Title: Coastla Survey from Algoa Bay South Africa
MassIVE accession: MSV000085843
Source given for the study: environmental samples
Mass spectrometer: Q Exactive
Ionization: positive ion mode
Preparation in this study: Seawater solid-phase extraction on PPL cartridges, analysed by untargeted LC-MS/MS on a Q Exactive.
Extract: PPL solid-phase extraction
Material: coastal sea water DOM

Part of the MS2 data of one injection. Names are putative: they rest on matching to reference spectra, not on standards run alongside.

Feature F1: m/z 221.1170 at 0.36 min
105.070	329	C8H9+
119.086	351	C9H11+
133.101	485
147.117	407	C11H15+
161.096	999	C11H13O+
161.132	366
175.111	409	C12H15O+
175.148	356
179.107	409	C11H15O2+
221.116	934	precursor
Best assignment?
C13H17O3+; most likely C13H16O3 as [M+H]+. No structure assigned.

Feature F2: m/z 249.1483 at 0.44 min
105.070	331	C8H9+
119.086	501	C9H11+
161.096	338	C11H13O+
175.112	370	C12H15O+
189.091	373	C12H13O2+
189.127	548	C13H17O+
203.106	438
203.143	701	C14H19O+
231.137	808	C15H19O2+
249.147	999	precursor
What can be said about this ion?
Composition C15H21O3+; not identified further.

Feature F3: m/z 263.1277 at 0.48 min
157.101	275	C12H13+
161.096	307	C11H13O+
171.117	291	C13H15+
175.112	267	C12H15O+
199.112	325	C14H15O+
203.107	407	C13H15O2+
217.122	700	C14H17O2+
245.116	565
245.154	454
263.129	999	precursor
Which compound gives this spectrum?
Composition C15H19O4+; not identified further.

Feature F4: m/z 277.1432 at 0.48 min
157.101	323	C12H13+
171.117	435	C13H15+
193.050	554	C10H9O4+
203.107	311	C13H15O2+
213.127	341	C15H17O+
217.122	621	C14H17O2+
231.101	298
231.138	621	C15H19O2+
259.133	678	C16H19O3+
277.145	999	precursor
Best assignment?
Composition C16H21O4+; not identified further.

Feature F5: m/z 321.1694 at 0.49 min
119.086	368	C9H11+
159.117	353	C12H15+
187.112	362	C13H15O+
215.143	355	C15H19O+
257.154	526	C17H21O2+
261.149	535	C16H21O3+
275.164	464	C17H23O3+
285.149	354	C18H21O3+
303.159	647	C18H23O4+
321.170	999	precursor
What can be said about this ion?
C18H25O5+; most likely C18H24O5 as [M+H]+. No structure assigned.

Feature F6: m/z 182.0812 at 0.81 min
91.055	103	C7H7+
95.050	42	C6H7O+
112.967	51
119.049	247	C8H7O+
123.044	380	C7H7O2+
136.076	999	C8H10NO+
147.044	203	C9H7O2+
164.107	83
165.054	411	C9H9O3+
182.081	89	precursor
Annotation?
Putatively Tyrosine (C9H11NO3, [M+H]+): c1cc(CC(N)C(=O)O)ccc1O

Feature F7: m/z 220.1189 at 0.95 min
83.050	83	C5H7O+
84.045	72	C4H6NO+
85.029	190	C4H5O2+
110.060	71	C6H8NO+
111.044	233	C6H7O2+
128.071	355	C6H10NO2+
148.062	277
170.081	260	C8H12NO3+
188.091	101	C8H14NO4+
220.119	999	precursor
What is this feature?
C9H18NO5+; most likely C9H17NO5 as [M+H]+. No structure assigned. Likely class: Organooxygen compounds.

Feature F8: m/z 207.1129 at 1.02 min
80.050	22	C5H6N+
120.081	86	C8H10N+
146.060	55	C9H8NO+
148.076	36	C9H10NO+
161.095	26
163.086	28	C9H11N2O+
175.087	63	C10H11N2O+
179.118	28	C10H15N2O+
189.103	151	C11H13N2O+
207.112	999	precursor
Identity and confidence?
Composition C11H15N2O2+; not identified further.

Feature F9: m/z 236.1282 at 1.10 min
84.045	24	C4H6NO+
120.081	21	C8H10N+
126.055	61	C6H8NO2+
138.055	110	C7H8NO2+
144.066	31	C6H10NO3+
168.066	24	C8H10NO3+
176.106	32	C11H14NO+
190.122	21
218.118	86	C13H16NO2+
236.128	999	precursor
What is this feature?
Composition C13H18NO3+; not identified further.

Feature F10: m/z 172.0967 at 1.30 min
96.045	310	C5H6NO+
112.076	215	C6H10NO+
113.060	303	C6H9O2+
114.092	538	C6H12NO+
121.008	190
126.091	324	C7H12NO+
139.018	213
154.086	309	C8H12NO2+
154.123	332
172.097	999	precursor
Which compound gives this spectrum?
Composition C8H14NO3+; not identified further.

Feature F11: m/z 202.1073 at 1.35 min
75.045	512	C3H7O2+
84.045	999	C4H6NO+
98.061	344	C5H8NO+
99.044	604	C5H7O2+
124.076	645	C7H10NO+
125.060	350	C7H9O2+
128.071	463	C6H10NO2+
142.086	551	C7H12NO2+
156.138	312
202.105	664	precursor
What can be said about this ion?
Composition C9H16NO4+; not identified further.

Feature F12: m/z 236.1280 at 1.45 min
84.045	18	C4H6NO+
126.055	53	C6H8NO2+
138.055	113	C7H8NO2+
144.065	28	C6H10NO3+
168.066	24	C8H10NO3+
176.106	29
178.005	79
190.121	22
218.117	76	C13H16NO2+
236.128	999	precursor
What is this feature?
Composition C13H18NO3+; not identified further.

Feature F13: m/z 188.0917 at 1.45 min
83.086	113	C6H11+
84.045	59	C4H6NO+
88.076	379	C4H10NO+
106.087	999	C4H12NO2+
111.044	40	C6H7O2+
126.055	29
128.071	57	C6H10NO2+
170.081	23
Identity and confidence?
Composition C8H14NO4+; not identified further.

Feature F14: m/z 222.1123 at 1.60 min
120.081	21	C8H10N+
134.097	22	C9H12N+
160.112	20	C11H14N+
162.090	33
176.069	28
176.105	48
178.086	51	C10H12NO2+
204.101	127	C12H14NO2+
204.138	36
222.111	999	precursor
What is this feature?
Composition C12H16NO3+; not identified further.

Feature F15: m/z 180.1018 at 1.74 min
88.076	76	C4H10NO+
91.055	613	C7H7+
120.081	114	C8H10N+
121.089	26
134.096	122	C9H12N+
148.076	474	C9H10NO+
152.107	36	C9H14NO+
162.055	27
162.091	316	C10H12NO+
180.102	999	precursor
Identity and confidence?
C10H14NO2+; most likely C10H13NO2 as [M+H]+. No structure assigned.

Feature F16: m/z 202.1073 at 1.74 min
75.045	279	C3H7O2+
84.045	518	C4H6NO+
98.061	999	C5H8NO+
99.045	180	C5H7O2+
101.060	974	C5H9O2+
120.066	718	C4H10NO3+
140.071	944	C7H10NO2+
142.086	307	C7H12NO2+
160.108	260
202.106	236	precursor
Best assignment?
Composition C9H16NO4+; not identified further.

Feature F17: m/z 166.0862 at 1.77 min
103.055	49	C8H7+
107.049	43	C7H7O+
120.081	999	C8H10N+
131.049	32
135.080	42
138.091	144	C8H12NO+
148.076	156	C9H10NO+
148.112	122
166.086	347	precursor
Which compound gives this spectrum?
Composition C9H12NO2+; not identified further. Likely class: Carboxylic acids and derivatives.

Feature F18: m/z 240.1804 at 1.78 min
89.060	505	C4H9O2+
107.071	48	C4H11O3+
133.086	313
151.097	55	C6H15O4+
177.112	60	C8H17O4+
194.116	25
195.123	999	C8H19O5+
222.110	28
222.147	24
Best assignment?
C10H26NO5+; most likely C10H22O5 as [M+NH4]+. No structure assigned.
Structure candidates for C10H22O5 [M+NH4]+, most likely first: 0.43 3,6,9,12-Tetraoxatetradecan-1-ol, CCOCCOCCOCCOCCO; 0.57 not listed

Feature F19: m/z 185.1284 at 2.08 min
84.960	33
98.060	92	C5H8NO+
100.076	64	C5H10NO+
125.107	257	C7H13N2+
126.091	999	C7H12NO+
143.118	134	C7H15N2O+
167.118	25
170.080	24
185.128	210	precursor
Annotation?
Composition C9H17N2O2+; not identified further.

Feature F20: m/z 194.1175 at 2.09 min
91.055	890	C7H7+
94.066	26
102.055	109	C4H8NO2+
134.096	47	C9H12N+
135.104	33
148.112	76	C10H14N+
162.091	23
176.071	38
176.107	150	C11H14NO+
194.117	999	precursor
Which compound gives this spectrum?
Composition C11H16NO2+; not identified further.

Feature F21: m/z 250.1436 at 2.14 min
91.055	29	C7H7+
130.041	184	C9H6O+•
190.085	20
190.122	18
204.137	23
214.123	34	C14H16NO+
218.093	19	C13H14O3+•
232.095	53
232.133	102	C14H18NO2+
250.144	999	precursor
Annotation?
Composition C14H20NO3+; not identified further.

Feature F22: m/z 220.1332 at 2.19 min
91.055	290	C7H7+
128.071	51	C6H10NO2+
160.111	15	C11H14N+
174.090	23
174.127	28	C12H16N+
188.034	51
202.060	15
202.085	17
202.122	42	C13H16NO+
220.133	999	precursor
Which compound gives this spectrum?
Composition C13H18NO2+; not identified further.

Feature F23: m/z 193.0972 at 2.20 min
98.060	79	C5H8NO+
134.060	500	C8H8NO+
136.076	39	C8H10NO+
148.076	82	C9H10NO+
148.112	76
152.071	34	C8H10NO2+
162.055	408	C9H8NO2+
162.077	57
175.086	137	C10H11N2O+
193.096	999	precursor
Which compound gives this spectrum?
Composition C10H13N2O2+; not identified further.

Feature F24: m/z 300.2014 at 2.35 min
87.045	38
89.060	999	C4H9O2+
112.051	39
133.086	576
151.097	22
177.112	146
195.123	43	C8H19O5+
239.149	62	C10H23O6+
282.171	23
283.175	415	C12H27O7+
Which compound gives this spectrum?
[M+NH4]+ of C12H26O7: Hexaethylene glycol, OCCOCCOCCOCCOCCOCCO. Likely class: Organooxygen compounds.
Structure candidates for C12H26O7 [M+NH4]+, most likely first: 0.95 Hexaethylene glycol, OCCOCCOCCOCCOCCOCCO; 0.05 not listed

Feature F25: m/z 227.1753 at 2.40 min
79.055	25	C6H7+
96.081	219	C6H10N+
97.065	10	C6H9O+
113.108	39	C6H13N2+
114.092	140	C6H12NO+
115.076	12	C6H11O2+
165.089	10
209.130	15
209.165	238	C12H21N2O+
227.175	999	precursor
Best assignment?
Composition C12H23N2O2+; not identified further.

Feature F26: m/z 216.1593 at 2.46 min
83.086	109	C6H11+
98.061	155	C5H8NO+
116.071	111	C5H10NO2+
121.065	94	C8H9O+
134.081	999	C5H12NO3+
140.070	117
156.028	83
156.102	76	C8H14NO2+
198.149	68	C11H20NO2+
216.159	926	precursor
Which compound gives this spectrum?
C11H22NO3+; most likely C11H21NO3 as [M+H]+. No structure assigned.

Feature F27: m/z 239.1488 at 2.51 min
89.060	999	C4H9O2+
133.086	430
151.097	33
177.112	36
195.123	26
What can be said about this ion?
Composition C10H23O6+; not identified further. May be an in-source fragment.

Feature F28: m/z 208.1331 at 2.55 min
84.960	67
88.040	40	C3H6NO2+
91.055	592	C7H7+
116.071	44	C5H10NO2+
116.107	80	C6H14NO+
136.062	38
136.112	50	C9H14N+
190.086	58
190.122	66	C12H16NO+
208.133	999	precursor
What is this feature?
Composition C12H18NO2+; not identified further.

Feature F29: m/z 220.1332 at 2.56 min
86.097	21	C5H12N+
91.055	111	C7H7+
128.071	22	C6H10NO2+
130.041	22	C9H6O+•
160.112	18	C11H14N+
174.090	18	C11H12NO+
174.127	25	C12H16N+
202.086	34
202.122	40	C13H16NO+
220.133	999	precursor
What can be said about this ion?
Composition C13H18NO2+; not identified further.

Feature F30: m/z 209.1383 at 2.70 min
89.060	585	C4H9O2+
103.076	999	C5H11O2+
121.086	23
133.086	201
147.101	52	C7H15O3+
165.112	23
209.137	70	precursor
What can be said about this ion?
Composition C9H21O5+; not identified further.

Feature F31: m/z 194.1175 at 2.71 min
91.055	24	C7H7+
101.060	30	C5H9O2+
120.081	18
134.096	142	C9H12N+
148.076	16
148.112	25	C10H14N+
162.091	453	C10H12NO+
176.070	38
176.107	78	C11H14NO+
194.118	999	precursor
Identity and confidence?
C11H16NO2+; most likely C11H15NO2 as [M+H]+. No structure assigned.

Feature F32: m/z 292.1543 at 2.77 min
142.041	239	C10H6O+•
174.068	30	C11H10O2+•
179.107	22	C11H15O2+
232.132	28
239.128	22	C13H19O4+
246.149	30	C15H20NO2+
274.110	54
274.145	129
275.140	24
292.156	999	precursor
Annotation?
Composition C16H22NO4+; not identified further.
Structure candidates for C16H21NO4 [M+H]+, most likely first: 0.08 O=C1CC2CC3C(=O)C4(O)N5CCCC13C4(C2)C(O)CC5; 0.05 CC1(O)CC(=O)C23CCC4N5CCC(O5)C42C(=O)CC3C1; 0.87 not listed

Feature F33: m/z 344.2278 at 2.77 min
87.045	197	C4H7O2+
89.060	999	C4H9O2+
131.070	28
133.086	691
175.097	62	C8H15O4+
177.112	151	C8H17O4+
239.149	32
283.175	36
327.165	31
327.201	323	C14H31O8+
Identity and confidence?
[M+NH4]+ of C14H30O8: heptaethylene glycol, OCCOCCOCCOCCOCCOCCOCCO. Likely class: Organooxygen compounds.
Structure candidates for C14H30O8 [M+NH4]+, most likely first: 0.95 heptaethylene glycol, OCCOCCOCCOCCOCCOCCOCCO; 0.05 not listed

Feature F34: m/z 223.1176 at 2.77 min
87.045	111	C4H7O2+
89.060	56	C4H9O2+
91.055	614	C7H7+
92.058	638
103.039	71	C4H7O3+
103.076	126	C5H11O2+
117.055	999	C5H9O3+
130.086	172
131.090	144
205.098	57
What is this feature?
C9H19O6+; most likely C9H18O6 as [M+H]+. No structure assigned.

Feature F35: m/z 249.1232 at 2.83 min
144.081	180	C10H10N+
158.096	279	C11H12N+
168.081	121	C12H10N+
172.076	207	C11H10NO+
188.070	75	C11H10NO2+
196.076	58	C13H10NO+
214.086	239	C13H12NO2+
231.113	370	C13H15N2O2+
232.097	465	C13H14NO3+
249.124	999	precursor
Which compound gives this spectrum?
Composition C13H17N2O3+; not identified further.

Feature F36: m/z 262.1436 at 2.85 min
111.044	29	C6H7O2+
146.096	21	C10H12N+
149.096	33	C10H13O+
151.076	29	C9H11O2+
191.107	42	C12H15O2+
209.117	39	C12H17O3+
216.138	31	C14H18NO+
244.098	20
244.133	106	C15H18NO2+
262.144	999	precursor
Best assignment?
Composition C15H20NO3+; not identified further.
Structure candidates for C15H19NO3 [M+H]+, most likely first: 0.30 O=C1C=C2C(CCN3C(=O)CC4CCCCC243)CO1; 0.14 CC1=C2C3OC(=O)C(C)C3CCC2(C)C=CC1=NO; 0.05 CC1=C2CC34OC3(C)CC3NC34C(C)CC2OC1=O; 0.51 not listed

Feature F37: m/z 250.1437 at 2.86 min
111.081	85	C7H11O+
158.096	29	C11H12N+
190.122	38	C12H16NO+
204.138	33	C13H18NO+
218.117	33	C13H16NO2+
232.099	42
232.134	173	C14H18NO2+
232.168	43
233.101	28
250.143	999	precursor
Best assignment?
Composition C14H20NO3+; not identified further.

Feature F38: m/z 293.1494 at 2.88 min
85.029	28	C4H5O2+
231.150	104	C14H19N2O+
233.096	32
247.146	69
249.160	39	C14H21N2O2+
249.197	22
261.124	37	C14H17N2O3+
275.104	56
275.140	278	C15H19N2O3+
293.151	999	precursor
Identity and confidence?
Composition C15H21N2O4+; not identified further.
